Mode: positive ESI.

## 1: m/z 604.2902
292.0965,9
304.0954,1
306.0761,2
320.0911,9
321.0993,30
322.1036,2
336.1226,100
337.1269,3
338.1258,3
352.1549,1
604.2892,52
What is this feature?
Unassigned. Collision energy 27.5.

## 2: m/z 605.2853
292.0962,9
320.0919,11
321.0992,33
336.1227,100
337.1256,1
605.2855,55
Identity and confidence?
Unknown. Collision energy 27.5.

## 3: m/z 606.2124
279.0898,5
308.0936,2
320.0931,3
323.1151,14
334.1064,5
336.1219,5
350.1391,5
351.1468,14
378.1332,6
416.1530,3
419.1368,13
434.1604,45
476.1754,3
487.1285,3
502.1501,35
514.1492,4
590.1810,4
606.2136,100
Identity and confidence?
Unknown. Collision energy 27.5.

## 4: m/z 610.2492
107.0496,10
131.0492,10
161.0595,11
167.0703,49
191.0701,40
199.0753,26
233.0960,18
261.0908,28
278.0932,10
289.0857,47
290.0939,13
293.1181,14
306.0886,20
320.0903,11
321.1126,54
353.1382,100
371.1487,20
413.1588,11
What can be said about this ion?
C29H40NO13+; most likely C29H36O13 as [M+NH4]+. No structure assigned. (p = 0.99). Collision energy 27.5.

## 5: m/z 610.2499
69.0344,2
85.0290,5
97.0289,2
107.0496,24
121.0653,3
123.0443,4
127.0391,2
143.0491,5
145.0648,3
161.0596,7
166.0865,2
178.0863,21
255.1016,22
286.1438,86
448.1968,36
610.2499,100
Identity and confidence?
Fragments: 448.1968 C23H30NO8+, 286.1438 C17H20NO3+. C29H40NO13+; most likely C29H39NO13 as [M+H]+. No structure assigned. Likely class: Isoquinolines and derivatives. (p = 0.99). Collision energy 27.5.

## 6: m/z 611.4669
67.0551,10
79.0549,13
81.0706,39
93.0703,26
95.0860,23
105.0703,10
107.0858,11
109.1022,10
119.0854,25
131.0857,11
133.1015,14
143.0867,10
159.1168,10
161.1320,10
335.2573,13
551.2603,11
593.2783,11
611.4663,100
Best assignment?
Peaks explained: 93.0703 C7H9+, 81.0706 C6H9+. Ion formula C39H63O5+; adduct and structure open. (p = 0.91). Collision energy 27.5.

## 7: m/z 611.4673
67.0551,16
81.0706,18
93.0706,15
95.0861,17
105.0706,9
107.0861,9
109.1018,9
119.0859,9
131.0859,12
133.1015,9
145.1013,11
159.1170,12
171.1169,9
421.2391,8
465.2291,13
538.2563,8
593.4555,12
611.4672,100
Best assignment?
Assigned ions: 159.1170 C12H15+, 131.0859 C10H11+, 95.0861 C7H11+, 93.0706 C7H9+, 81.0706 C6H9+, 67.0551 C5H7+. Ion formula C39H63O5+; adduct and structure open. (p = 0.99). Collision energy 27.5.

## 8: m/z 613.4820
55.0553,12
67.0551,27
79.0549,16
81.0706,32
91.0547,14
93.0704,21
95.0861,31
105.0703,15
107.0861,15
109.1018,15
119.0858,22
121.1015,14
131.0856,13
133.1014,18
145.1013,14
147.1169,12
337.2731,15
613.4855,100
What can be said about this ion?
Fragments: 95.0861 C7H11+, 81.0706 C6H9+. C39H65O5+; most likely C39H64O5 as [M+H]+. No structure assigned. Likely class: Glycerolipids. (p = 0.97). Collision energy 27.5.

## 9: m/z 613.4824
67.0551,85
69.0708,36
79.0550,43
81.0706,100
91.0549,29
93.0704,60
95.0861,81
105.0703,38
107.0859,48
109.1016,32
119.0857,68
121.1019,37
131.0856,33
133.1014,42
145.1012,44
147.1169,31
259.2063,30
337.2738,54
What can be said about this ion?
C39H65O5+; most likely C39H64O5 as [M+H]+. No structure assigned. Likely class: Glycerolipids. (p = 0.96). Collision energy 27.5.

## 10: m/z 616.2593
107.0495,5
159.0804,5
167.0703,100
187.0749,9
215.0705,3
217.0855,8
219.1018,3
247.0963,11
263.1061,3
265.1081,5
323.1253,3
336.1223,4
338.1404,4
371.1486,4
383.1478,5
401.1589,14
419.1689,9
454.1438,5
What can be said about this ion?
C28H42NO14+; most likely C28H38O14 as [M+NH4]+. No structure assigned. Likely class: Lignan glycosides. (p = 0.99). Collision energy 27.5.

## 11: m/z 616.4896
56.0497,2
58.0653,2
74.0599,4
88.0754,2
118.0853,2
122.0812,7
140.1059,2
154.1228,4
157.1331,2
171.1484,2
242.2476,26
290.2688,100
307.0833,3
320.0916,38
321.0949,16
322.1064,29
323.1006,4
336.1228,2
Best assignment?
Unknown. Collision energy 27.5.

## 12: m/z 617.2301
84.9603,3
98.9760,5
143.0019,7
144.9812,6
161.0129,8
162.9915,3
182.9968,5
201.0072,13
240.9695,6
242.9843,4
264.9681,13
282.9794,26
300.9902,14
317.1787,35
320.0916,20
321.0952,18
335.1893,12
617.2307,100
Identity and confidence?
Not annotated. Collision energy 27.5.

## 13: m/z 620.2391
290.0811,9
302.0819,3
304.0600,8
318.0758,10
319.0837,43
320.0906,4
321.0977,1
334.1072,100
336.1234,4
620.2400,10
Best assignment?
No annotation. Collision energy 27.5.

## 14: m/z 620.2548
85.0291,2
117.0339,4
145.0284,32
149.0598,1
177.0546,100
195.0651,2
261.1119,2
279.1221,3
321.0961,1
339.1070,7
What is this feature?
Assigned ions: 339.1070 C16H19O8+, 177.0546 C10H9O3+, 145.0284 C9H5O2+. C27H42NO15+; most likely C27H38O15 as [M+NH4]+. No structure assigned. Likely class: Fatty Acyls. (p = 0.99). Collision energy 27.5.

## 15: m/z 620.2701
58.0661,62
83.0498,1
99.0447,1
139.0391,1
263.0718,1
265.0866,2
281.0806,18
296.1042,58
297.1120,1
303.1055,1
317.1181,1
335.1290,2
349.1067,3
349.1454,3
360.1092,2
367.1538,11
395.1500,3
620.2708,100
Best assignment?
Unknown. Collision energy 27.5.

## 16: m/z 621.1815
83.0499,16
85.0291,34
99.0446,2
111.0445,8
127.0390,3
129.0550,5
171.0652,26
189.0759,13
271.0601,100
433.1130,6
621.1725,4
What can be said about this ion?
Assigned ions: 271.0601 C15H11O5+, 171.0652 C8H11O4+, 85.0291 C4H5O2+, 83.0499 C5H7O+. C29H33O15+; most likely C29H32O15 as [M+H]+. No structure assigned. (p = 0.90). Collision energy 27.5.

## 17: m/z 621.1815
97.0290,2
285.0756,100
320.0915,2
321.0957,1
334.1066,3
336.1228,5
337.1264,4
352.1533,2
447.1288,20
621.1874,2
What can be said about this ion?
Fragments: 447.1288 C22H23O10+, 285.0756 C16H13O5+. C29H33O15+; most likely C29H32O15 as [M+H]+. No structure assigned. (p = 0.98). Collision energy 27.5.

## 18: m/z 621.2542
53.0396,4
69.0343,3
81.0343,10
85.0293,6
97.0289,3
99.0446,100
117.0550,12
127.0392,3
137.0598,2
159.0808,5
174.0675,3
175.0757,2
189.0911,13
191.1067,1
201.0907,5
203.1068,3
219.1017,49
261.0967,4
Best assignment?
Peaks explained: 219.1017 C13H15O3+, 189.0911 C12H13O2+, 99.0446 C5H7O2+. Ion formula C31H41O13+; adduct and structure open. Likely class: Lignan glycosides. (p = 0.99). Collision energy 27.5.

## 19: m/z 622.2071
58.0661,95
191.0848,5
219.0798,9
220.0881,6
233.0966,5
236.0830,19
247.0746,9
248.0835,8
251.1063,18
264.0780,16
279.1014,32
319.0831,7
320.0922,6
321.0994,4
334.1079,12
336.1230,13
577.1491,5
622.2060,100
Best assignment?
Unassigned. Collision energy 27.5.

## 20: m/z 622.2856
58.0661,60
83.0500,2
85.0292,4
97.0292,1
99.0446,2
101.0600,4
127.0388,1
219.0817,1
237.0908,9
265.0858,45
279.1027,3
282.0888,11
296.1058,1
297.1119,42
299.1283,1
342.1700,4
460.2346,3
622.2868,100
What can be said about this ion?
No annotation. Collision energy 27.5.

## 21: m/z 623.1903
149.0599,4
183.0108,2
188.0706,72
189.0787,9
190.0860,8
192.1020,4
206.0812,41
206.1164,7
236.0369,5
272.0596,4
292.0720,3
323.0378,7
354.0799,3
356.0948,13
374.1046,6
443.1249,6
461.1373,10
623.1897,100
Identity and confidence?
Unassigned. Collision energy 27.5.

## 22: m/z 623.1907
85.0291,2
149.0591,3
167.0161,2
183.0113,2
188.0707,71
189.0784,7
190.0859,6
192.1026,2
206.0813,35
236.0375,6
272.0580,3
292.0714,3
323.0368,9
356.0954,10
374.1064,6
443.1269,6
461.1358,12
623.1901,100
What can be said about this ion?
No annotation. Collision energy 27.5.

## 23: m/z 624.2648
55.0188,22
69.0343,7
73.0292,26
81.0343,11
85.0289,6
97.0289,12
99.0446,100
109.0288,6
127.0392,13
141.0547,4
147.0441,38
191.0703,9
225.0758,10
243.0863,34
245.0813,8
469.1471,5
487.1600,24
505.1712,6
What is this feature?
C30H42NO13+; most likely C30H38O13 as [M+NH4]+. No structure assigned. Likely class: Saccharolipids. (p = 0.98). Collision energy 27.5.

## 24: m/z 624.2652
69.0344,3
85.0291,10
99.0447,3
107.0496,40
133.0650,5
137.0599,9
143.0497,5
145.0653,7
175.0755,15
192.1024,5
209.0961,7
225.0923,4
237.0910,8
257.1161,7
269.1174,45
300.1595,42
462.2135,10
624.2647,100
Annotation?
Main product ions: 300.1595 C18H22NO3+, 269.1174 C17H17O3+, 107.0496 C7H7O+. C30H42NO13+; most likely C30H41NO13 as [M+H]+. No structure assigned. (p = 0.98). Collision energy 27.5.

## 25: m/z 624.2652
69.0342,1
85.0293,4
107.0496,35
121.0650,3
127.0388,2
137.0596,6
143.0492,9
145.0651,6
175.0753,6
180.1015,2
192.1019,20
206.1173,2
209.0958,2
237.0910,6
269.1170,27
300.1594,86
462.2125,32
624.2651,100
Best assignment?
Main product ions: 462.2125 C24H32NO8+, 300.1594 C18H22NO3+, 107.0496 C7H7O+. C30H42NO13+; most likely C30H41NO13 as [M+H]+. No structure assigned. (p = 1.00). Collision energy 27.5.

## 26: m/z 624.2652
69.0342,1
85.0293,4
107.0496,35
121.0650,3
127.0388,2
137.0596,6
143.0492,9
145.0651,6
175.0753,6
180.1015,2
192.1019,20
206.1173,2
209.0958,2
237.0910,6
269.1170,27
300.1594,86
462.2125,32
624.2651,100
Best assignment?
C30H42NO13+; most likely C30H41NO13 as [M+H]+. No structure assigned. (p = 1.00). Collision energy 27.5.

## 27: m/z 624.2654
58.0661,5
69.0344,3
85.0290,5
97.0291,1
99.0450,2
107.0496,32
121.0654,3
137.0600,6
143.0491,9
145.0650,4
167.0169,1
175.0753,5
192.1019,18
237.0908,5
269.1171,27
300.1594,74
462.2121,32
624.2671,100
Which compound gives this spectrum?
C30H42NO13+; most likely C30H41NO13 as [M+H]+. No structure assigned. Likely class: Isoquinolines and derivatives. (p = 0.99). Collision energy 27.5.

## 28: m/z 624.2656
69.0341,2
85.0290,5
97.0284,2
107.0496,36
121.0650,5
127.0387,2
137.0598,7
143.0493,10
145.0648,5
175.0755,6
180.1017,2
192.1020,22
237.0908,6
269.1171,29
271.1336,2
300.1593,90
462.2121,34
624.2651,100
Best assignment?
Main product ions: 462.2121 C24H32NO8+, 300.1593 C18H22NO3+, 269.1171 C17H17O3+, 192.1020 C11H14NO2+, 143.0493 C10H7O+, 107.0496 C7H7O+. C30H42NO13+; most likely C30H41NO13 as [M+H]+. No structure assigned. Likely class: Isoquinolines and derivatives. (p = 1.00). Collision energy 27.5.

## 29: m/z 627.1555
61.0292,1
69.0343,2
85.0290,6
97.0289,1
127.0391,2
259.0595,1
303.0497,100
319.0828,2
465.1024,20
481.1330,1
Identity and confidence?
Fragment formulas: 465.1024 C21H21O12+, 303.0497 C15H11O7+, 85.0290 C4H5O2+. [M+H]+ of C27H30O17: Quercetin 3-O-sophoroside, O=c1c(OC2OC(CO)C(O)C(O)C2OC2OC(CO)C(O)C(O)C2O)c(-c2ccc(O)c(O)c2)oc2cc(O)cc(O)c12, or an isomer much like it. Likely class: Flavonoids. (p = 0.94). Collision energy 27.5.
Ranked candidates for C27H30O17 [M+H]+: q-Gal-glu, O=c1c(OC2OC(CO)C(O)C(O)C2O)c(-c2ccc(O)c(O)c2)oc2cc(OC3OC(CO)C(O)C(O)C3O)cc(O)c12, p=0.24 | Quercetin 3-gentiobioside, O=c1c(OC2OC(COC3OC(CO)C(O)C(O)C3O)C(O)C(O)C2O)c(-c2ccc(O)c(O)c2)oc2cc(O)cc(O)c12, p=0.07 | Quercetin 3-O-sophoroside, O=c1c(OC2OC(CO)C(O)C(O)C2OC2OC(CO)C(O)C(O)C2O)c(-c2ccc(O)c(O)c2)oc2cc(O)cc(O)c12, p=0.07 | Quercetin-3,4'-O-di-beta-glucoside, O=c1c(OC2OC(CO)C(O)C(O)C2O)c(-c2ccc(OC3OC(CO)C(O)C(O)C3O)c(O)c2)oc2cc(O)cc(O)c12, p=0.04 | Quercetin 3-beta-laminaribioside, O=c1c(OC2OC(CO)C(O)C(OC3OC(CO)C(O)C(O)C3O)C2O)c(-c2ccc(O)c(O)c2)oc2cc(O)cc(O)c12, p=0.04 | none of these, p=0.54

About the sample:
Species named by the depositors: Coptis chinensis
Instrument: Q Exactive
Title: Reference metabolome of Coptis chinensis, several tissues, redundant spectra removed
